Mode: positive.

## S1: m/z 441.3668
> Mz:60.081 intensity:85 id:C3H10N+
> Mz:100.112 intensity:1772 id:C6H14N+
> Mz:159.186 intensity:1183 id:C9H23N2+
> Mz:265.181 intensity:84
> Mz:318.279 intensity:215
> Mz:336.289 intensity:1183 id:C21H38NO2+
> Mz:364.284 intensity:281 id:C22H38NO3+ (loss of C3H11NO)
> Mz:382.295 intensity:192 id:C22H40NO4+ (loss of C3H9N)
> Mz:441.368 intensity:10000 id:precursor
ID: C25H49N2O4+ fits the precursor and fragments; [M+H]+ of C25H48N2O4. Structure not assigned. Elutes at 4.7 min.

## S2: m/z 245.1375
> Mz:81.070 intensity:1370 id:C6H9+
> Mz:93.070 intensity:1317 id:C7H9+
> Mz:111.117 intensity:1729 id:C8H15+
> Mz:119.085 intensity:1183 id:C9H11+
> Mz:121.101 intensity:10000 id:C9H13+
> Mz:135.117 intensity:3350 id:C10H15+
> Mz:139.112 intensity:6406 id:C9H15O+
> Mz:145.101 intensity:1934 id:C11H13+
> Mz:163.112 intensity:6069 id:C11H15O+ (loss of CH6O4)
> Mz:181.122 intensity:2393 id:C11H17O2+ (loss of CH2O2 + H2O)
> Mz:185.117 intensity:1843 id:C10H17O3+ (loss of C2H4O2)
> Mz:226.217 intensity:2590
> Mz:227.128 intensity:3799 id:C12H19O4+ (loss of H2O)
> Mz:245.138 intensity:7871 id:precursor
ID: Ion C12H21O5+, likely [M+H]+ of C12H20O5; structure open. (p = 0.93). Elutes at 4.0 min.
Structure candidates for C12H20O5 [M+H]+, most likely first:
  Pandangolide 1a, CC1CCCCCC(O)C(=O)C(O)CC(=O)O1, p=0.09
  6-[5-(carboxymethyl)oxolan-2-yl]hexanoic acid, O=C(O)CCCCCC1CCC(CC(=O)O)O1, p=0.05
  O=C(O)CCCCCCCC1OC(=O)CC1O, p=0.03
  other, p=0.83

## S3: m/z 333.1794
> Mz:257.165 intensity:10000 id:C16H21N2O+ (loss of C2H4O3)
> Mz:260.152 intensity:540
> Mz:301.154 intensity:2368 id:C17H21N2O3+ (loss of CH4O)
> Mz:302.162 intensity:864
> Mz:333.180 intensity:1801 id:precursor
ID: Ion C18H25N2O4+, likely [M+H]+ of C18H24N2O4; structure open. (p = 0.97). Elutes at 4.6 min.

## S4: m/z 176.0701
> Mz:106.992 intensity:965
> Mz:123.023 intensity:1013
> Mz:124.061 intensity:523
> Mz:125.003 intensity:1649
> Mz:130.065 intensity:10000 id:C9H8N+ (loss of CH2O2)
> Mz:135.023 intensity:1315
> Mz:152.071 intensity:1421
> Mz:153.034 intensity:723
> Mz:158.003 intensity:808
> Mz:176.071 intensity:1774 id:precursor
ID: Ion C10H10NO2+, likely [M+H]+ of C10H9NO2; structure open. Likely class: Indoles and derivatives. (p = 0.95). Elutes at 4.1 min.
Structure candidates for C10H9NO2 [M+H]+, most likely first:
  Indole-3-acetic acid, O=C(O)Cc1c[nH]c2ccccc12, p=0.47
  other, p=0.53

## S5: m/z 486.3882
> Mz:72.081 intensity:765 id:C4H10N+
> Mz:86.096 intensity:214 id:C5H12N+
> Mz:114.091 intensity:1072 id:C6H12NO+
> Mz:185.165 intensity:338 id:C10H21N2O+
> Mz:199.181 intensity:538 id:C11H23N2O+
> Mz:258.217 intensity:816 id:C13H28N3O2+
> Mz:296.222 intensity:1293 id:C17H30NO3+
> Mz:313.247 intensity:152 id:C17H33N2O3+
> Mz:367.296 intensity:377 id:C21H39N2O3+
> Mz:409.341 intensity:129 id:C24H45N2O3+ (loss of C2H7NO2)
> Mz:427.353 intensity:216 id:C24H47N2O4+ (loss of C2H5NO)
> Mz:468.380 intensity:1947 id:C26H50N3O4+ (loss of H2O)
> Mz:469.362 intensity:389 id:C26H49N2O5+ (loss of NH3)
> Mz:486.390 intensity:10000 id:precursor
ID: Best ion formula, uncertain: C26H52N3O5+. (p = 0.78). Elutes at 4.3 min.

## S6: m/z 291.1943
> Mz:57.034 intensity:7603 id:C3H5O+
> Mz:75.044 intensity:10000 id:C3H7O2+
> Mz:81.070 intensity:4355 id:C6H9+
> Mz:83.085 intensity:3613 id:C6H11+
> Mz:93.070 intensity:2491 id:C7H9+
> Mz:109.065 intensity:5049 id:C7H9O+
> Mz:117.055 intensity:3616 id:C5H9O3+
> Mz:121.065 intensity:3013 id:C8H9O+
> Mz:135.080 intensity:5571 id:C9H11O+
> Mz:145.101 intensity:3062 id:C11H13+
> Mz:149.096 intensity:3633 id:C10H13O+
> Mz:177.007 intensity:2507
> Mz:273.185 intensity:5044 id:C18H25O2+ (loss of H2O)
> Mz:291.195 intensity:8179 id:precursor
ID: Ion formula C18H27O3+; adduct and structure open. (p = 0.99). Elutes at 4.0 min.

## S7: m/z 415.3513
> Mz:60.081 intensity:64 id:C3H10N+
> Mz:72.081 intensity:73 id:C4H10N+
> Mz:84.081 intensity:214 id:C5H10N+
> Mz:100.112 intensity:1306 id:C6H14N+
> Mz:142.123 intensity:165 id:C8H16NO+
> Mz:159.186 intensity:298 id:C9H23N2+
> Mz:201.196 intensity:490 id:C11H25N2O+
> Mz:292.263 intensity:155
> Mz:320.258 intensity:1068 id:C20H34NO2+ (loss of C3H13NO2)
> Mz:326.269 intensity:111 id:C19H36NO3+ (loss of C4H11NO)
> Mz:338.268 intensity:748 id:C20H36NO3+ (loss of C3H11NO)
> Mz:356.279 intensity:789 id:C20H38NO4+ (loss of C3H9N)
> Mz:397.342 intensity:115 id:C23H45N2O3+ (loss of H2O)
> Mz:415.352 intensity:10000 id:precursor
ID: Best ion formula, uncertain: C23H47N2O4+. (p = 0.75). Elutes at 4.2 min.

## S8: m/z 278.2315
> Mz:57.070 intensity:122 id:C4H9+
> Mz:58.065 intensity:267 id:C3H8N+
> Mz:74.060 intensity:269 id:C3H8NO+
> Mz:86.060 intensity:366 id:C4H8NO+
> Mz:88.076 intensity:171 id:C4H10NO+
> Mz:104.071 intensity:261 id:C4H10NO2+
> Mz:162.113 intensity:114 id:C7H16NO3+
> Mz:166.107 intensity:641 id:C6H16NO4+
> Mz:186.185 intensity:2500 id:C11H24NO+ (loss of C3H8O3)
> Mz:230.211 intensity:1063 id:C13H28NO2+ (loss of CH4O2)
> Mz:235.169 intensity:125
> Mz:260.222 intensity:173 id:C14H30NO3+ (loss of H2O)
> Mz:278.232 intensity:10000 id:precursor
ID: Ion C14H32NO4+, likely [M+H]+ of C14H31NO4; structure open. Likely class: Organonitrogen compounds. (p = 0.92). Elutes at 4.1 min.
Structure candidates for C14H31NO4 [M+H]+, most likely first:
  CCCCCCCC[N+]([O-])(CCO)CCOCCO (in silico), p=0.18
  3-[2,3-dihydroxypropyl(octyl)amino]propane-1,2-diol, CCCCCCCCN(CC(O)CO)CC(O)CO, p=0.04
  other, p=0.78

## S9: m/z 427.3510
> Mz:60.081 intensity:262 id:C3H10N+
> Mz:86.096 intensity:1237 id:C5H12N+
> Mz:145.170 intensity:3389 id:C8H21N2+
> Mz:171.149 intensity:182 id:C9H19N2O+
> Mz:217.050 intensity:238
> Mz:304.263 intensity:263
> Mz:322.274 intensity:692 id:C20H36NO2+
> Mz:350.268 intensity:230 id:C21H36NO3+ (loss of C3H11NO)
> Mz:427.353 intensity:10000 id:precursor
ID: Best ion formula, uncertain: C24H47N2O4+. (p = 0.54). Elutes at 4.6 min.

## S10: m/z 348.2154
> Mz:55.055 intensity:166 id:C4H7+
> Mz:83.049 intensity:84 id:C5H7O+
> Mz:101.060 intensity:768 id:C5H9O2+
> Mz:230.154 intensity:1843 id:C15H20NO+
> Mz:248.164 intensity:1384 id:C15H22NO2+
> Mz:295.097 intensity:432
> Mz:348.216 intensity:10000 id:precursor
ID: Best ion formula, uncertain: C20H30NO4+. (p = 0.89). Elutes at 3.9 min.

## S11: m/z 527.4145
> Mz:99.092 intensity:724 id:C5H11N2+
> Mz:100.076 intensity:7339 id:C5H10NO+
> Mz:171.149 intensity:7261 id:C9H19N2O+
> Mz:269.234 intensity:687 id:C14H29N4O+
> Mz:287.244 intensity:1519 id:C14H31N4O2+
> Mz:312.255 intensity:402
> Mz:411.322 intensity:1460 id:C23H43N2O4+
> Mz:428.347 intensity:920
> Mz:509.407 intensity:741 id:C28H53N4O4+ (loss of H2O)
> Mz:510.388 intensity:367
> Mz:527.416 intensity:10000 id:precursor
ID: Ion C28H55N4O5+, likely [M+H]+ of C28H54N4O5; structure open. (p = 0.91). Elutes at 4.2 min.

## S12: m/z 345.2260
> Mz:81.070 intensity:863 id:C6H9+
> Mz:95.085 intensity:686 id:C7H11+
> Mz:123.080 intensity:4233 id:C8H11O+
> Mz:125.096 intensity:826 id:C8H13O+
> Mz:131.085 intensity:676 id:C10H11+
> Mz:145.101 intensity:844 id:C11H13+
> Mz:149.096 intensity:3320 id:C10H13O+
> Mz:189.112 intensity:437 id:C9H17O4+
> Mz:217.158 intensity:1245 id:C15H21O+
> Mz:219.138 intensity:898
> Mz:223.133 intensity:445
> Mz:255.173 intensity:449 id:C18H23O+ (loss of H10O5)
> Mz:273.185 intensity:2451 id:C18H25O2+ (loss of H8O4)
> Mz:291.195 intensity:10000 id:C18H27O3+ (loss of 3 H2O)
ID: Ion C18H33O6+, likely [M+H]+ of C18H32O6; structure open. (p = 0.96). Elutes at 4.4 min.
Structure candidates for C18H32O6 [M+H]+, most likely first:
  delta14-9-PhytoF, CCC(O)C=CC(O)C1CC(O)C(CCCCCCCC(=O)O)O1, p=0.08
  FA 18:2+4O, CCC(O)C1CC(O)C(C=CC(O)CCCCCCCC(=O)O)O1, p=0.05
  delta14-10-PhytoF, CCC(O)C=CC1OC(C(O)CCCCCCCC(=O)O)CC1O, p=0.04
  other, p=0.83

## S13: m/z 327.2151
> Mz:81.070 intensity:2015 id:C6H9+
> Mz:95.086 intensity:1449 id:C7H11+
> Mz:98.984 intensity:1371
> Mz:109.065 intensity:3313 id:C7H9O+
> Mz:119.085 intensity:1189 id:C9H11+
> Mz:123.080 intensity:4104 id:C8H11O+
> Mz:125.096 intensity:1924 id:C8H13O+
> Mz:149.096 intensity:3401 id:C10H13O+
> Mz:163.112 intensity:1256 id:C11H15O+
> Mz:219.138 intensity:1304
> Mz:237.149 intensity:1320
> Mz:273.184 intensity:3745 id:C18H25O2+ (loss of 3 H2O)
> Mz:291.195 intensity:10000 id:C18H27O3+ (loss of 2 H2O)
> Mz:327.215 intensity:1370 id:precursor
ID: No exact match. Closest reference: FA 18:2;O3 ([M+H-H2O]+ 311.2217), shifted by +15.9949 (+O). That gives C18H31O5+. The link is tentative. Elutes at 4.2 min.

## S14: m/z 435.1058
> Mz:107.049 intensity:7915 id:C7H7O+
> Mz:311.055 intensity:2114 id:C17H11O6+
> Mz:323.055 intensity:4431 id:C18H11O6+
> Mz:399.086 intensity:2954 id:C24H15O6+ (loss of 2 H2O)
> Mz:417.096 intensity:10000 id:C24H17O7+ (loss of H2O)
> Mz:435.108 intensity:948 id:precursor
ID: Ion formula C24H19O8+; adduct and structure open. (p = 1.00). Elutes at 4.2 min.

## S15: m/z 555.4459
> Mz:99.091 intensity:813 id:C5H11N2+
> Mz:100.076 intensity:9023 id:C5H10NO+
> Mz:171.149 intensity:8101 id:C9H19N2O+
> Mz:269.233 intensity:621 id:C14H29N4O+
> Mz:287.244 intensity:1393 id:C14H31N4O2+
> Mz:340.284 intensity:566 id:C20H38NO3+
> Mz:439.352 intensity:1759 id:C25H47N2O4+
> Mz:456.380 intensity:764 id:C25H50N3O4+ (loss of C5H9NO)
> Mz:537.436 intensity:438 id:C30H57N4O4+ (loss of H2O)
> Mz:538.420 intensity:428 id:C30H56N3O5+ (loss of NH3)
> Mz:555.448 intensity:10000 id:precursor
ID: Best ion formula, uncertain: C30H59N4O5+. (p = 0.86). Elutes at 4.7 min.

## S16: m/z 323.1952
> Mz:108.081 intensity:4968 id:C7H10N+
> Mz:138.091 intensity:718 id:C8H12NO+
> Mz:150.092 intensity:561 id:C9H12NO+
> Mz:156.102 intensity:1055 id:C8H14NO2+
> Mz:166.086 intensity:1387 id:C9H12NO2+
> Mz:168.102 intensity:10000 id:C9H14NO2+
> Mz:180.102 intensity:3977 id:C10H14NO2+
> Mz:245.165 intensity:801 id:C15H21N2O+ (loss of C2H6O3)
> Mz:305.183 intensity:576
ID: Best ion formula, uncertain: C17H27N2O4+. (p = 0.64). Elutes at 4.0 min.

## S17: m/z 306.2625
> Mz:58.065 intensity:292 id:C3H8N+
> Mz:74.060 intensity:254 id:C3H8NO+
> Mz:86.060 intensity:428 id:C4H8NO+
> Mz:88.076 intensity:208 id:C4H10NO+
> Mz:104.070 intensity:221 id:C4H10NO2+
> Mz:118.086 intensity:139 id:C5H12NO2+
> Mz:166.108 intensity:587 id:C6H16NO4+
> Mz:213.149 intensity:115
> Mz:214.216 intensity:2527 id:C13H28NO+ (loss of C3H8O3)
> Mz:258.242 intensity:1022 id:C15H32NO2+ (loss of CH4O2)
> Mz:288.252 intensity:148 id:C16H34NO3+ (loss of H2O)
> Mz:306.263 intensity:10000 id:precursor
ID: Best ion formula, uncertain: C16H36NO4+. (p = 0.89). Elutes at 4.7 min.
Structure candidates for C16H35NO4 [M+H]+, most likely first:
  3-[decyl(2,3-dihydroxypropyl)amino]propane-1,2-diol, CCCCCCCCCCN(CC(O)CO)CC(O)CO, p=0.09
  CCCCCCCCCC[N+]([O-])(CCO)CCOCCO (in silico), p=0.06
  other, p=0.85

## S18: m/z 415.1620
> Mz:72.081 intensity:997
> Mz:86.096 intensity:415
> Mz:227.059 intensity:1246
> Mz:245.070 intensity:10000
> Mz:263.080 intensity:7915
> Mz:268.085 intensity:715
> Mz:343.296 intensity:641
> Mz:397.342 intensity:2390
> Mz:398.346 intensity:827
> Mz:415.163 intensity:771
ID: No confident match or formula. Elutes at 3.9 min.

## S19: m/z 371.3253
> Mz:100.112 intensity:828 id:C6H14N+
> Mz:226.180 intensity:246 id:C13H24NO2+
> Mz:294.242 intensity:2415 id:C18H32NO2+ (loss of C3H11NO)
> Mz:312.253 intensity:1141 id:C18H34NO3+ (loss of C3H9N)
> Mz:371.326 intensity:10000 id:precursor
ID: Ion formula C21H43N2O3+; adduct and structure open. (p = 0.95). Elutes at 4.2 min.

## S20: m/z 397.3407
> Mz:100.112 intensity:1744 id:C6H14N+
> Mz:175.148 intensity:80 id:C13H19+
> Mz:203.142 intensity:77 id:C14H19O+
> Mz:221.154 intensity:193
> Mz:302.247 intensity:334 id:C20H32NO+ (loss of C3H13NO2)
> Mz:320.258 intensity:1429 id:C20H34NO2+ (loss of C3H11NO)
> Mz:320.298 intensity:71
> Mz:338.268 intensity:1058 id:C20H36NO3+ (loss of C3H9N)
> Mz:379.248 intensity:85
> Mz:397.342 intensity:10000 id:precursor
ID: Formula C23H44N2O3 ([M+H]+), rings plus double bonds: 3. No structure assigned. Elutes at 4.5 min.

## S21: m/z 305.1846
> Mz:95.085 intensity:443 id:C7H11+
> Mz:108.081 intensity:535 id:C7H10N+
> Mz:124.076 intensity:589 id:C7H10NO+
> Mz:138.091 intensity:1682 id:C8H12NO+
> Mz:166.086 intensity:3147 id:C9H12NO2+
> Mz:168.102 intensity:549 id:C9H14NO2+
> Mz:180.102 intensity:10000 id:C10H14NO2+
> Mz:245.165 intensity:2045 id:C15H21N2O+ (loss of C2H4O2)
> Mz:249.091 intensity:825
> Mz:287.107 intensity:699
ID: Ion formula C17H25N2O3+; adduct and structure open. (p = 0.98). Elutes at 3.9 min.

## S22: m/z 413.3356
> Mz:84.081 intensity:95 id:C5H10N+
> Mz:100.112 intensity:1614 id:C6H14N+
> Mz:159.185 intensity:729 id:C9H23N2+
> Mz:168.101 intensity:81 id:C9H14NO2+
> Mz:237.148 intensity:83
> Mz:268.190 intensity:86 id:C15H26NO3+
> Mz:294.243 intensity:150 id:C18H32NO2+
> Mz:336.253 intensity:1498 id:C20H34NO3+ (loss of C3H11NO)
> Mz:354.263 intensity:282 id:C20H36NO4+ (loss of C3H9N)
> Mz:395.239 intensity:84
> Mz:413.337 intensity:10000 id:precursor
ID: C23H45N2O4+ fits the precursor and fragments; [M+H]+ of C23H44N2O4. Structure not assigned. Elutes at 4.3 min.

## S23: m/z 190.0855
> Mz:55.018 intensity:804 id:C3H3O+
> Mz:105.963 intensity:4314
> Mz:130.065 intensity:10000 id:C9H8N+ (loss of C2H4O2)
> Mz:149.012 intensity:739
> Mz:149.023 intensity:1648
> Mz:149.953 intensity:1360
> Mz:167.964 intensity:870
> Mz:172.076 intensity:2454 id:C11H10NO+ (loss of H2O)
> Mz:190.087 intensity:1836 id:precursor
ID: Ion C11H12NO2+, likely [M+H]+ of C11H11NO2; structure open. Likely class: Indoles and derivatives. (p = 0.93). Elutes at 4.5 min.
Structure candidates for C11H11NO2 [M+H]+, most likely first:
  Indole-3-propionic acid, O=C(O)CCc1c[nH]c2ccccc12, p=0.33
  other, p=0.67

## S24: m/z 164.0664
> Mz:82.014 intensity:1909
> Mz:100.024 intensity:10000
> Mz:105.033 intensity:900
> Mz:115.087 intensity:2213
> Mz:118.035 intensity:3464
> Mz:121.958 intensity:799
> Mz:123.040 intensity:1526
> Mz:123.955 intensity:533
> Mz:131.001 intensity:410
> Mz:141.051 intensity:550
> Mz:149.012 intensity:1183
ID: Not annotated. Elutes at 4.6 min.

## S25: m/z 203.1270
> Mz:69.070 intensity:2367 id:C5H9+
> Mz:81.070 intensity:3397 id:C6H9+
> Mz:93.070 intensity:2216 id:C7H9+
> Mz:97.101 intensity:2233 id:C7H13+
> Mz:111.117 intensity:2002 id:C8H15+ (loss of C2H4O4)
> Mz:121.101 intensity:7335 id:C9H13+ (loss of CH6O4)
> Mz:121.958 intensity:3052
> Mz:139.112 intensity:10000 id:C9H15O+ (loss of CH2O2 + H2O)
> Mz:161.029 intensity:7672
> Mz:162.031 intensity:2707
> Mz:163.018 intensity:2893
> Mz:181.028 intensity:1788
> Mz:192.116 intensity:1434
> Mz:203.127 intensity:3749 id:precursor
ID: Ion C10H19O4+, likely [M+H]+ of C10H18O4; structure open. Likely class: Fatty Acyls. (p = 0.93). Elutes at 4.3 min.
Structure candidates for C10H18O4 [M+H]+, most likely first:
  Sebacic acid, O=C(O)CCCCCCCCC(=O)O, p=0.48
  other, p=0.52

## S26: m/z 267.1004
> Mz:107.049 intensity:495 id:C7H7O+
> Mz:173.059 intensity:222 id:C11H9O2+ (loss of C6H6O)
> Mz:181.012 intensity:267
> Mz:194.041 intensity:1042
> Mz:203.046 intensity:364
> Mz:207.081 intensity:609 id:C15H11O+ (loss of C2H4O2)
> Mz:221.096 intensity:3386 id:C16H13O+ (loss of CH2O2)
> Mz:225.091 intensity:1616 id:C15H13O2+ (loss of C2H2O)
> Mz:239.106 intensity:284 id:C16H15O2+ (loss of CO)
> Mz:249.091 intensity:5107 id:C17H13O2+ (loss of H2O)
> Mz:249.147 intensity:244
> Mz:267.100 intensity:10000 id:precursor
ID: Ion formula C17H15O3+; adduct and structure open. (p = 1.00). Elutes at 3.9 min.

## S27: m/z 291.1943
> Mz:81.070 intensity:1963 id:C6H9+
> Mz:109.065 intensity:1259 id:C7H9O+
> Mz:121.065 intensity:1812 id:C8H9O+
> Mz:123.081 intensity:1870 id:C8H11O+
> Mz:131.085 intensity:1432 id:C10H11+
> Mz:135.080 intensity:1284 id:C9H11O+
> Mz:145.101 intensity:1599 id:C11H13+
> Mz:149.012 intensity:2917
> Mz:149.096 intensity:4539 id:C10H13O+
> Mz:177.007 intensity:3667
> Mz:217.049 intensity:1108
> Mz:217.159 intensity:1617 id:C15H21O+ (loss of C3H6O2)
> Mz:273.185 intensity:3169 id:C18H25O2+ (loss of H2O)
> Mz:291.195 intensity:10000 id:precursor
ID: Ion formula C18H27O3+; adduct and structure open. (p = 1.00). Elutes at 4.4 min.

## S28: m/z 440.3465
> Mz:72.081 intensity:473 id:C4H10N+
> Mz:114.091 intensity:1011 id:C6H12NO+
> Mz:126.128 intensity:178 id:C8H16N+
> Mz:131.118 intensity:167 id:C6H15N2O+
> Mz:185.165 intensity:1771 id:C10H21N2O+
> Mz:202.191 intensity:156 id:C10H24N3O+
> Mz:292.226 intensity:161 id:C18H30NO2+
> Mz:310.237 intensity:1104 id:C18H32NO3+
> Mz:315.134 intensity:292
> Mz:381.311 intensity:459 id:C22H41N2O3+ (loss of C2H5NO)
> Mz:422.335 intensity:161
> Mz:440.348 intensity:10000 id:precursor
ID: Best ion formula, uncertain: C24H46N3O4+. (p = 0.60). Elutes at 4.1 min.

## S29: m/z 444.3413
> Mz:100.076 intensity:665 id:C5H10NO+
> Mz:114.091 intensity:521 id:C6H12NO+
> Mz:296.222 intensity:1820 id:C17H30NO3+
> Mz:314.232 intensity:8945 id:C17H32NO4+
> Mz:426.332 intensity:1223 id:C23H44N3O4+ (loss of H2O)
> Mz:427.358 intensity:442
> Mz:444.342 intensity:10000 id:precursor
ID: Best formula C23H45N3O5 as [M+H]+; not identified further. Elutes at 3.9 min.

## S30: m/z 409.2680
> Mz:84.081 intensity:1362 id:C5H10N+
> Mz:130.086 intensity:886 id:C6H12NO2+
> Mz:223.143 intensity:1649 id:C12H19N2O2+
> Mz:230.190 intensity:1963 id:C16H24N+
> Mz:262.180 intensity:1055 id:C16H24NO2+
> Mz:265.154 intensity:1063 id:C14H21N2O3+
> Mz:279.170 intensity:1836 id:C15H23N2O3+
> Mz:293.220 intensity:1764
> Mz:335.233 intensity:1390 id:C19H31N2O3+ (loss of C3H6O2)
> Mz:349.250 intensity:1329
> Mz:353.243 intensity:9360 id:C19H33N2O4+ (loss of C3H4O)
> Mz:363.264 intensity:806 id:C21H35N2O3+ (loss of CH2O2)
> Mz:391.258 intensity:822
> Mz:409.269 intensity:10000 id:precursor
ID: Ion C22H37N2O5+, likely [M+H]+ of C22H36N2O5; structure open. (p = 0.82). Elutes at 4.3 min.

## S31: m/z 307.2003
> Mz:122.096 intensity:1880 id:C8H12N+
> Mz:126.091 intensity:709 id:C7H12NO+
> Mz:164.107 intensity:721 id:C10H14NO+
> Mz:182.118 intensity:10000 id:C10H16NO2+
> Mz:247.180 intensity:1941 id:C15H23N2O+ (loss of C2H4O2)
ID: Best ion formula, uncertain: C17H27N2O3+. (p = 0.51). Elutes at 4.7 min.

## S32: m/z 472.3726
> Mz:100.076 intensity:727 id:C5H10NO+
> Mz:114.091 intensity:429 id:C6H12NO+
> Mz:230.186 intensity:286 id:C11H24N3O2+
> Mz:324.253 intensity:1727 id:C19H34NO3+
> Mz:342.263 intensity:6870 id:C19H36NO4+
> Mz:454.363 intensity:1320 id:C25H48N3O4+ (loss of H2O)
> Mz:472.374 intensity:10000 id:precursor
ID: Ion C25H50N3O5+, likely [M+H]+ of C25H49N3O5; structure open. Likely class: Fatty Acyls. (p = 0.72). Elutes at 4.3 min.

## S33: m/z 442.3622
> Mz:72.081 intensity:375 id:C4H10N+
> Mz:100.076 intensity:197 id:C5H10NO+
> Mz:114.091 intensity:966 id:C6H12NO+
> Mz:126.128 intensity:155 id:C8H16N+
> Mz:131.118 intensity:148 id:C6H15N2O+
> Mz:185.165 intensity:1201 id:C10H21N2O+
> Mz:202.192 intensity:157 id:C10H24N3O+
> Mz:294.242 intensity:337 id:C18H32NO2+
> Mz:312.253 intensity:1001 id:C18H34NO3+
> Mz:383.326 intensity:443 id:C22H43N2O3+ (loss of C2H5NO)
> Mz:424.235 intensity:55
> Mz:442.363 intensity:10000 id:precursor
ID: Ion C24H48N3O4+, likely [M+H]+ of C24H47N3O4; structure open. Likely class: Fatty Acyls. (p = 0.99). Elutes at 4.4 min.
Structure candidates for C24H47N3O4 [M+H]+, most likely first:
  CC(=O)NCCCCNCCCCNC(=O)CCCCCCCCCCCCC(=O)O (in silico), p=0.15
  other, p=0.85

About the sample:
Sample origin: Loxodonta africana
Instrument: Q Exactive
Material: feces
Method: LC-MS/MS, Q Exactive, DDA
Extract: 50% methanol
Project: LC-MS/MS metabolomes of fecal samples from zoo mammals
